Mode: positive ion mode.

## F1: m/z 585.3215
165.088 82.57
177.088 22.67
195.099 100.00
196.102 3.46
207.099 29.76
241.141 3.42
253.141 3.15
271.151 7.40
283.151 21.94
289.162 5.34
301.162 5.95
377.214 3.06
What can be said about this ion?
Unassigned. tR 3.9 min.

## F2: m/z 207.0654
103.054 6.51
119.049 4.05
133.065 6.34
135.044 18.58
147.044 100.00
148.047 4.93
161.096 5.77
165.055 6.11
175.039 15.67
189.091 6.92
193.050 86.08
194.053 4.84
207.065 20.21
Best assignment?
The ion is C11H11O4+. Confidence 1.00. tR 3.8 min.
Peak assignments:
  103.054 = C8H7+
  119.049 = C8H7O+ (C3H4O3 lost)
  133.065 = C9H9O+ (C2H2O3 lost)
  135.044 = C8H7O2+ (C3H4O2 lost)
  147.044 = C9H7O2+ (C2H4O2 lost)
  165.055 = C9H9O3+ (C2H2O lost)
  175.039 = C10H7O3+ (CH4O lost)
  193.050 = C10H9O4+ (CH2 lost)
  207.065 = C11H11O4+ precursor

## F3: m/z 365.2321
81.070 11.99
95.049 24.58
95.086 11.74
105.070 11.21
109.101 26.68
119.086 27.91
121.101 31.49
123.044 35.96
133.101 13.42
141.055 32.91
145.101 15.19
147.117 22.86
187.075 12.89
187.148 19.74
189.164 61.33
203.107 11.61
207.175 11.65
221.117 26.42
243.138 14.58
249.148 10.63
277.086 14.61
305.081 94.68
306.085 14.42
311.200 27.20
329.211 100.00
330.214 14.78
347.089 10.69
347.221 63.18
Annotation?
Ion C21H33O5+, likely [M+H]+ of C21H32O5; structure open. Confidence 0.92. tR 3.9 min.
Peak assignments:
  81.070 = C6H9+
  95.049 = C6H7O+
  95.086 = C7H11+
  105.070 = C8H9+
  109.101 = C8H13+
  119.086 = C9H11+
  121.101 = C9H13+
  123.044 = C7H7O2+
  133.101 = C10H13+
  141.055 = C7H9O3+
  145.101 = C11H13+
  147.117 = C11H15+
  187.075 = C12H11O2+
  187.148 = C14H19+
  189.164 = C14H21+
  203.107 = C13H15O2+
  207.175 = C14H23O+
  221.117 = C13H17O3+
  249.148 = C15H21O3+
  311.200 = C21H27O2+ (3 H2O lost)
  329.211 = C21H29O3+ (2 H2O lost)
  347.221 = C21H31O4+ (H2O lost)

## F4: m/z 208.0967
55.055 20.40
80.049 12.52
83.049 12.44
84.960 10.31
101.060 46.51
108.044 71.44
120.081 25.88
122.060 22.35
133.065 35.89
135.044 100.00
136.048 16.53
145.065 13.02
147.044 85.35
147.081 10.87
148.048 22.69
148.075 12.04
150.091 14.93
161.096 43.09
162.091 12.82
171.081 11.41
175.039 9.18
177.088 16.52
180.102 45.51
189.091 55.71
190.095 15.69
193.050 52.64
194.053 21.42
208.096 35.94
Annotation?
The ion is C11H14NO3+. Confidence 0.98. tR 3.9 min.
Peak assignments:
  55.055 = C4H7+
  80.049 = C5H6N+
  83.049 = C5H7O+
  101.060 = C5H9O2+
  108.044 = C6H6NO+
  120.081 = C8H10N+ (C3H4O3 lost)
  122.060 = C7H8NO+ (C4H6O2 lost)
  133.065 = C9H9O+ (C2H5NO2 lost)
  135.044 = C8H7O2+ (C3H7NO lost)
  145.065 = C10H9O+ (CH5NO2 lost)
  147.044 = C9H7O2+ (C2H7NO lost)
  147.081 = C10H11O+ (CH3NO2 lost)
  148.075 = C9H10NO+ (C2H4O2 lost)
  150.091 = C9H12NO+ (C2H2O2 lost)
  162.091 = C10H12NO+ (CH2O2 lost)
  180.102 = C10H14NO2+ (CO lost)
  208.096 = C11H14NO3+ precursor

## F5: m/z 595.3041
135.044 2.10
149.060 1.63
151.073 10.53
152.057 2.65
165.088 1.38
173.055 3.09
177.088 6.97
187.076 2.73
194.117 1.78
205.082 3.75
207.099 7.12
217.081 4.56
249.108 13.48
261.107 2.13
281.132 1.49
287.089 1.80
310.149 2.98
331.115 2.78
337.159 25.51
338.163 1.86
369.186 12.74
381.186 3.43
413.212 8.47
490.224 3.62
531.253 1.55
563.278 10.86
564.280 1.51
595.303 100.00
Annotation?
Not annotated. tR 4.1 min.

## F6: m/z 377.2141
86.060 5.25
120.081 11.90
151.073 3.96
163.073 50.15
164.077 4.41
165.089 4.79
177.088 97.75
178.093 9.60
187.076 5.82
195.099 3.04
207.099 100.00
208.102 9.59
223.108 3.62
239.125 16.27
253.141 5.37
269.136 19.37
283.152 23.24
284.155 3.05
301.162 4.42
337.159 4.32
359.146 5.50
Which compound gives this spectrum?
C14H28N6O6, [M+H]+: COCN(CO)c1nc(N(COC)COC)nc(N(COC)COC)n1 or an isomer (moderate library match). tR 4.0 min.
Peak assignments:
  163.073 = C6H7N6+
  177.088 = C7H9N6+
  207.099 = C8H11N6O+
  283.152 = C11H19N6O3+ (C3H10O3 lost)
  301.162 = C11H21N6O4+ (C3H8O2 lost)

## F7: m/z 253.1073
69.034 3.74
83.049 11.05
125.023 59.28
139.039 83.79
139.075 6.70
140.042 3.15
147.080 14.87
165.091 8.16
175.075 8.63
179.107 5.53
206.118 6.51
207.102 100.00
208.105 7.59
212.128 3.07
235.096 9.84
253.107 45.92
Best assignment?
Ion C13H17O5+, likely [M+H]+ of C13H16O5; structure open. Confidence 0.97. tR 3.9 min.
Peak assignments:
  83.049 = C5H7O+
  125.023 = C6H5O3+
  139.039 = C7H7O3+
  139.075 = C8H11O2+
  147.080 = C10H11O+
  165.091 = C10H13O2+ (C3H4O3 lost)
  175.075 = C11H11O2+ (C2H6O3 lost)
  179.107 = C11H15O2+ (C2H2O3 lost)
  207.102 = C12H15O3+ (CH2O2 lost)
  235.096 = C13H15O4+ (H2O lost)
  253.107 = C13H17O5+ precursor

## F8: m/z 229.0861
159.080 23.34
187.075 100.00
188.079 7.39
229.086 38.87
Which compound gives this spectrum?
The ion is C14H13O3+. Confidence 1.00. tR 4.0 min.
Peak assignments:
  159.080 = C11H11O+ (C3H2O2 lost)
  187.075 = C12H11O2+ (C2H2O lost)
  229.086 = C14H13O3+ precursor

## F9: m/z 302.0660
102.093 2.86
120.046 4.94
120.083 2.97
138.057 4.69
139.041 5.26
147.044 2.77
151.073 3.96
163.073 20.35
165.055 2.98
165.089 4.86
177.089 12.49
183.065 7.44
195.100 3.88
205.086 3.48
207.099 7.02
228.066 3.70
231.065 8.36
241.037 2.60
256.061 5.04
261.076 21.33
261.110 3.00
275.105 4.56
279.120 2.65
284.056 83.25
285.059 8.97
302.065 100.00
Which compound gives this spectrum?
Ion C15H12NO6+, likely [M+H]+ of C15H11NO6; structure open. Confidence 0.94. tR 4.0 min.
Peak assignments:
  228.066 = C13H10NO3+ (C2H2O3 lost)
  231.065 = C13H11O4+ (C2HNO2 lost)
  256.061 = C14H10NO4+ (CH2O2 lost)
  284.056 = C15H10NO5+ (H2O lost)
  302.065 = C15H12NO6+ precursor

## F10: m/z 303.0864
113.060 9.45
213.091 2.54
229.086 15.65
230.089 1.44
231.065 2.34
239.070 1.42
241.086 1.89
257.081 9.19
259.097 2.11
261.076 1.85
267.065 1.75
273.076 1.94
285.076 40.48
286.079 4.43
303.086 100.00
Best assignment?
The ion is C16H15O6+. Confidence 1.00. tR 4.1 min.
Peak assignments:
  113.060 = C6H9O2+
  213.091 = C14H13O2+ (C2H2O4 lost)
  229.086 = C14H13O3+ (C2H2O3 lost)
  231.065 = C13H11O4+ (C3H4O2 lost)
  241.086 = C15H13O3+ (CH2O3 lost)
  257.081 = C15H13O4+ (CH2O2 lost)
  259.097 = C15H15O4+ (CO2 lost)
  261.076 = C14H13O5+ (C2H2O lost)
  267.065 = C16H11O4+ (2 H2O lost)
  273.076 = C15H13O5+ (CH2O lost)
  285.076 = C16H13O5+ (H2O lost)
  303.086 = C16H15O6+ precursor

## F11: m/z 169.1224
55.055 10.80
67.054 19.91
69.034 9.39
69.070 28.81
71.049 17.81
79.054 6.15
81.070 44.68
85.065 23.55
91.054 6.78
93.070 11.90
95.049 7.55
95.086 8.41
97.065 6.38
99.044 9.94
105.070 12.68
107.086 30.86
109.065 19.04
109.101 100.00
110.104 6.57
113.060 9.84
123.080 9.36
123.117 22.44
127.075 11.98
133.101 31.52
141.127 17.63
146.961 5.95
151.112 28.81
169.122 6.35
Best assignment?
Ion C10H17O2+, likely [M+H]+ of C10H16O2; structure open. Confidence 0.91. tR 3.9 min.
Peak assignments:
  55.055 = C4H7+
  67.054 = C5H7+
  69.034 = C4H5O+
  69.070 = C5H9+
  71.049 = C4H7O+ (C6H10O lost)
  79.054 = C6H7+ (C4H10O2 lost)
  81.070 = C6H9+ (C4H8O2 lost)
  85.065 = C5H9O+ (C5H8O lost)
  91.054 = C7H7+ (C3H10O2 lost)
  93.070 = C7H9+ (C3H8O2 lost)
  95.049 = C6H7O+ (C4H10O lost)
  95.086 = C7H11+ (C3H6O2 lost)
  97.065 = C6H9O+ (C4H8O lost)
  99.044 = C5H7O2+ (C5H10 lost)
  105.070 = C8H9+ (C2H8O2 lost)
  107.086 = C8H11+ (C2H6O2 lost)
  109.065 = C7H9O+ (C3H8O lost)
  109.101 = C8H13+ (C2H4O2 lost)
  113.060 = C6H9O2+ (C4H8 lost)
  123.080 = C8H11O+ (C2H6O lost)
  123.117 = C9H15+ (CH2O2 lost)
  127.075 = C7H11O2+ (C3H6 lost)
  133.101 = C10H13+ (2 H2O lost)
  141.127 = C9H17O+ (CO lost)
  151.112 = C10H15O+ (H2O lost)
  169.122 = C10H17O2+ precursor
Candidates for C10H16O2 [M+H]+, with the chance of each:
  0.14 Jasmine lactone, CCC=CCC1CCCC(=O)O1
  0.04 UNII-X12NB2ST6R, CCC=CCCC1CCC(=O)O1
  0.82 other

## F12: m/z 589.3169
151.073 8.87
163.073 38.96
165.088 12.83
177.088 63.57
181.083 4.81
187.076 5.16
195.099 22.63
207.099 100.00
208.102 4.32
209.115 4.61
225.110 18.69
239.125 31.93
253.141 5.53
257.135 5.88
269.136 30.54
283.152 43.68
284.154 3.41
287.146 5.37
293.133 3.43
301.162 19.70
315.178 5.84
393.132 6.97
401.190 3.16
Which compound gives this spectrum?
Unassigned. tR 4.0 min.

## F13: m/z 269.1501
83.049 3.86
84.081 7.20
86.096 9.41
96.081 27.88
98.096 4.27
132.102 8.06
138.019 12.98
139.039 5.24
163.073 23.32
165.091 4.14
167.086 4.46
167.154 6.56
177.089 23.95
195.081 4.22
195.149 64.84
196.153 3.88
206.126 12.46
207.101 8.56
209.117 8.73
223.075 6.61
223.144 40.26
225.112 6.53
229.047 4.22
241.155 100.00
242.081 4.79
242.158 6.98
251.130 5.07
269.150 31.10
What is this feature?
Ion C13H21N2O4+, likely [M+H]+ of C13H20N2O4; structure open. Confidence 0.93. tR 4.0 min.
Peak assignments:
  84.081 = C5H10N+
  86.096 = C5H12N+
  96.081 = C6H10N+
  98.096 = C6H12N+
  132.102 = C6H14NO2+
  138.019 = C6H4NO3+
  139.039 = C7H7O3+
  165.091 = C10H13O2+
  167.154 = C10H19N2+
  195.149 = C11H19N2O+ (C2H2O3 lost)
  207.101 = C12H15O3+ (CH6N2O lost)
  209.117 = C12H17O3+ (CH4N2O lost)
  223.144 = C12H19N2O2+ (CH2O2 lost)
  225.112 = C12H17O4+ (CH4N2 lost)
  241.155 = C12H21N2O3+ (CO lost)
  269.150 = C13H21N2O4+ precursor
Candidates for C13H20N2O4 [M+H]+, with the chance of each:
  0.25 Gramipiperazine B, CCC(C)C1NC(=O)C2CCCC(C(=O)O)N2C1=O
  0.03 CC(C)CC1NC(=O)C2CCCC(C(=O)O)N2C1=O (in silico)
  0.72 other

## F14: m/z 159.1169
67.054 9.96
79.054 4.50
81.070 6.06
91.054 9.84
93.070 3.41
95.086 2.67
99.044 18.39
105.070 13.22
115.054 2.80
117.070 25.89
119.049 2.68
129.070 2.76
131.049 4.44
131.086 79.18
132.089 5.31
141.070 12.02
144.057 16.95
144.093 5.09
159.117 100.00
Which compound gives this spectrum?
The ion is C12H15+. Confidence 1.00. tR 3.8 min.
Peak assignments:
  67.054 = C5H7+ (C7H8 lost)
  79.054 = C6H7+ (C6H8 lost)
  81.070 = C6H9+ (C6H6 lost)
  91.054 = C7H7+ (C5H8 lost)
  93.070 = C7H9+ (C5H6 lost)
  105.070 = C8H9+ (C4H6 lost)
  117.070 = C9H9+ (C3H6 lost)
  131.086 = C10H11+ (C2H4 lost)
  159.117 = C12H15+ precursor

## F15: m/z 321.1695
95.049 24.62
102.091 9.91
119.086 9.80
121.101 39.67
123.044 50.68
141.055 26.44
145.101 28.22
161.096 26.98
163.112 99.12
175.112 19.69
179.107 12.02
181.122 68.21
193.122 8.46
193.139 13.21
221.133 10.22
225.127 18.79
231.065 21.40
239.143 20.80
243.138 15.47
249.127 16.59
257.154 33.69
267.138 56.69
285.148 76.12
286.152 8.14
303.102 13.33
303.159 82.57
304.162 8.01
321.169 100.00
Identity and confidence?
Ion C18H25O5+, likely [M+H]+ of C18H24O5; structure open. Confidence 0.97. tR 3.8 min.
Peak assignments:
  95.049 = C6H7O+
  119.086 = C9H11+
  121.101 = C9H13+
  123.044 = C7H7O2+
  141.055 = C7H9O3+
  145.101 = C11H13+
  161.096 = C11H13O+
  163.112 = C11H15O+
  175.112 = C12H15O+
  179.107 = C11H15O2+
  181.122 = C11H17O2+
  193.122 = C12H17O2+
  221.133 = C17H17+
  225.127 = C16H17O+ (C2H8O4 lost)
  239.143 = C17H19O+ (CH6O4 lost)
  243.138 = C16H19O2+ (C2H6O3 lost)
  249.127 = C18H17O+ (H8O4 lost)
  257.154 = C17H21O2+ (CH2O2 + H2O lost)
  267.138 = C18H19O2+ (3 H2O lost)
  285.148 = C18H21O3+ (2 H2O lost)
  303.159 = C18H23O4+ (H2O lost)
  321.169 = C18H25O5+ precursor
Candidates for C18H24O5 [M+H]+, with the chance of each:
  0.04 CC12CCC3C(CCC4(O)C(O)C(=O)C=CC34O)C1CCC2=O
  0.03 Tricycloalternarene L, CC(CCC(=O)O)C1=CCC2(C)OC3=C(CC12)C(=O)CCC3O
  0.03 Tricycloalternarene a, CC(CCC(=O)O)C1=CCC2(C)OC3=C(CC12)C(=O)C(O)CC3
  0.90 other

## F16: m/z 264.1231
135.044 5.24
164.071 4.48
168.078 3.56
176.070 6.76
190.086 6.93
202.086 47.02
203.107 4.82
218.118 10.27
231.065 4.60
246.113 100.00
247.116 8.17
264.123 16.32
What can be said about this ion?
Ion C14H18NO4+, likely [M+H]+ of C14H17NO4; structure open. Confidence 0.84. tR 3.9 min.
Peak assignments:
  135.044 = C8H7O2+
  164.071 = C9H10NO2+
  176.070 = C10H10NO2+ (C4H8O2 lost)
  190.086 = C11H12NO2+ (C3H6O2 lost)
  202.086 = C12H12NO2+ (C2H6O2 lost)
  203.107 = C13H15O2+ (CH3NO2 lost)
  218.118 = C13H16NO2+ (CH2O2 lost)
  246.113 = C14H16NO3+ (H2O lost)
  264.123 = C14H18NO4+ precursor

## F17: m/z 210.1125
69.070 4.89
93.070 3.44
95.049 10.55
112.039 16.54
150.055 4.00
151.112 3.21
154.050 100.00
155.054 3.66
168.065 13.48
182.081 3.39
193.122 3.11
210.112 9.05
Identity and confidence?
Ion C11H16NO3+, likely [M+H]+ of C11H15NO3; structure open. Confidence 0.77. tR 4.1 min.
Peak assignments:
  69.070 = C5H9+
  95.049 = C6H7O+
  112.039 = C5H6NO2+ (C6H10O lost)
  154.050 = C7H8NO3+ (C4H8 lost)
  168.065 = C8H10NO3+ (C3H6 lost)
  210.112 = C11H16NO3+ precursor

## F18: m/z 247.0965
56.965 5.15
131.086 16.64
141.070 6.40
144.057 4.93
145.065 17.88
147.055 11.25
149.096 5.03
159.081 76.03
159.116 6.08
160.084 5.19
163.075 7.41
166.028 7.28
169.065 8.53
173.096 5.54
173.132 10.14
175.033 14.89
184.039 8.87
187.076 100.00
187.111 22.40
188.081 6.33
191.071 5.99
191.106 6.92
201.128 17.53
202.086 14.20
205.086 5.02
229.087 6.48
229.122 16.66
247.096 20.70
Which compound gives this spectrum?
The ion is C14H15O4+. Confidence 1.00. tR 3.9 min.
Peak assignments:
  131.086 = C10H11+
  141.070 = C11H9+
  145.065 = C10H9O+
  149.096 = C10H13O+ (C4H2O3 lost)
  159.081 = C11H11O+ (C3H4O3 lost)
  159.116 = C12H15+ (C2O4 lost)
  163.075 = C10H11O2+ (C4H4O2 lost)
  169.065 = C12H9O+ (C2H6O3 lost)
  173.096 = C12H13O+ (C2H2O3 lost)
  187.076 = C12H11O2+ (C2H4O2 lost)
  191.071 = C11H11O3+ (C3H4O lost)
  191.106 = C12H15O2+ (C2O2 lost)
  205.086 = C12H13O3+ (C2H2O lost)
  229.087 = C14H13O3+ (H2O lost)
  247.096 = C14H15O4+ precursor

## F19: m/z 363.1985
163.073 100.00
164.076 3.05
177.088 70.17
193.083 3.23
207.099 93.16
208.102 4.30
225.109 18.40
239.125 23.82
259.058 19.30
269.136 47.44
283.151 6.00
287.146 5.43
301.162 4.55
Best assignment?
Ion C13H27N6O6+, likely [M+H]+ of C13H26N6O6; structure open. Confidence 0.94. tR 3.8 min.
Peak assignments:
  163.073 = C6H7N6+
  177.088 = C7H9N6+
  269.136 = C10H17N6O3+ (C3H10O3 lost)
  283.151 = C11H19N6O3+ (C2H8O3 lost)
  287.146 = C10H19N6O4+ (C3H8O2 lost)
  301.162 = C11H21N6O4+ (C2H6O2 lost)
Candidates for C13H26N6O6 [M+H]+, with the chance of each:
  0.46 COCN(CO)c1nc(N(CO)COC)nc(N(COC)COC)n1
  0.23 COCN(COC)c1nc(N(CO)CO)nc(N(COC)COC)n1
  0.31 other

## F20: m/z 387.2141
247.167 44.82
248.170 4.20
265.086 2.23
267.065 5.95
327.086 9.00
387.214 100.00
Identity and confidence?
Ion C21H32NaO5+, likely [M+Na]+ of C21H32O5; structure open. Confidence 0.94. tR 3.9 min.
Peak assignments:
  247.167 = C14H24NaO2+
  387.214 = C21H32NaO5+ precursor
Candidates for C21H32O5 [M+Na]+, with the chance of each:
  0.21 Talarolutin B, CC1CC(=O)C2=C(O1)OC1(C)CCC3C(C)(C)C(O)CC(O)C3(C)C1C2
  0.11 Tricycloalternarene 6a, CC(CCC(O)C(C)(C)O)C1=CCC2(C)OC3=C(CC12)C(=O)CCC3O
  0.11 Tricycloalternarene E, CC(CO)CCCC(C)C1=CCC2(C)OC3=C(CC12O)C(=O)C(O)CC3
  0.08 Tricycloalternarene 6b, CC(CCC(O)C(C)(C)O)C1=CCC2(C)OC3=C(CC12)C(=O)C(O)CC3
  0.49 other

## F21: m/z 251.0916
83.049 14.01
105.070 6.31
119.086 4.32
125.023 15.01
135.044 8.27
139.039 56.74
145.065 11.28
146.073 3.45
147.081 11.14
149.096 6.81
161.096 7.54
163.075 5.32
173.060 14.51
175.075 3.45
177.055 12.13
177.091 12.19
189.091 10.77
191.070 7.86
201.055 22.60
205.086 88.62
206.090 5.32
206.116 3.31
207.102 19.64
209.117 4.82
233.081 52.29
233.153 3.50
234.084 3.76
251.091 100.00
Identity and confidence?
Ion C13H15O5+, likely [M+H]+ of C13H14O5; structure open. Confidence 0.95. tR 4.0 min.
Peak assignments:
  83.049 = C5H7O+
  105.070 = C8H9+
  119.086 = C9H11+
  125.023 = C6H5O3+
  135.044 = C8H7O2+
  139.039 = C7H7O3+
  145.065 = C10H9O+
  147.081 = C10H11O+
  149.096 = C10H13O+
  161.096 = C11H13O+ (C2H2O4 lost)
  163.075 = C10H11O2+ (C3H4O3 lost)
  173.060 = C11H9O2+ (C2H6O3 lost)
  177.055 = C10H9O3+ (C3H6O2 lost)
  177.091 = C11H13O2+ (C2H2O3 lost)
  189.091 = C12H13O2+ (CH2O3 lost)
  191.070 = C11H11O3+ (C2H4O2 lost)
  201.055 = C12H9O3+ (CH6O2 lost)
  205.086 = C12H13O3+ (CH2O2 lost)
  207.102 = C12H15O3+ (CO2 lost)
  233.081 = C13H13O4+ (H2O lost)
  251.091 = C13H15O5+ precursor

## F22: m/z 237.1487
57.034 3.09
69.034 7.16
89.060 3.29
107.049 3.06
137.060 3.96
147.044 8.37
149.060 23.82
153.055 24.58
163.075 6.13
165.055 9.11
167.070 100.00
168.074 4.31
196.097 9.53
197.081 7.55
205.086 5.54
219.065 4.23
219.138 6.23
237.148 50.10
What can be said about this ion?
Ion C14H21O3+, likely [M+H]+ of C14H20O3; structure open. Confidence 0.95. tR 3.8 min.
Peak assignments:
  69.034 = C4H5O+
  149.060 = C9H9O2+ (C5H12O lost)
  153.055 = C8H9O3+ (C6H12 lost)
  163.075 = C10H11O2+ (C4H10O lost)
  165.055 = C9H9O3+ (C5H12 lost)
  167.070 = C9H11O3+ (C5H10 lost)
  219.138 = C14H19O2+ (H2O lost)
  237.148 = C14H21O3+ precursor

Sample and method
Species: Alternaria
Mass spectrometer: Q Exactive
Study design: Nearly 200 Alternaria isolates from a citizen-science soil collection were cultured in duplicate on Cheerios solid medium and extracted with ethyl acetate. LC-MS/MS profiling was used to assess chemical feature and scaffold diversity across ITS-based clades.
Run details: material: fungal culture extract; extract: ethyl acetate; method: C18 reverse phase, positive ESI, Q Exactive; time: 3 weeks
Project: Chemical and Genetic Fungal Diversity
MassIVE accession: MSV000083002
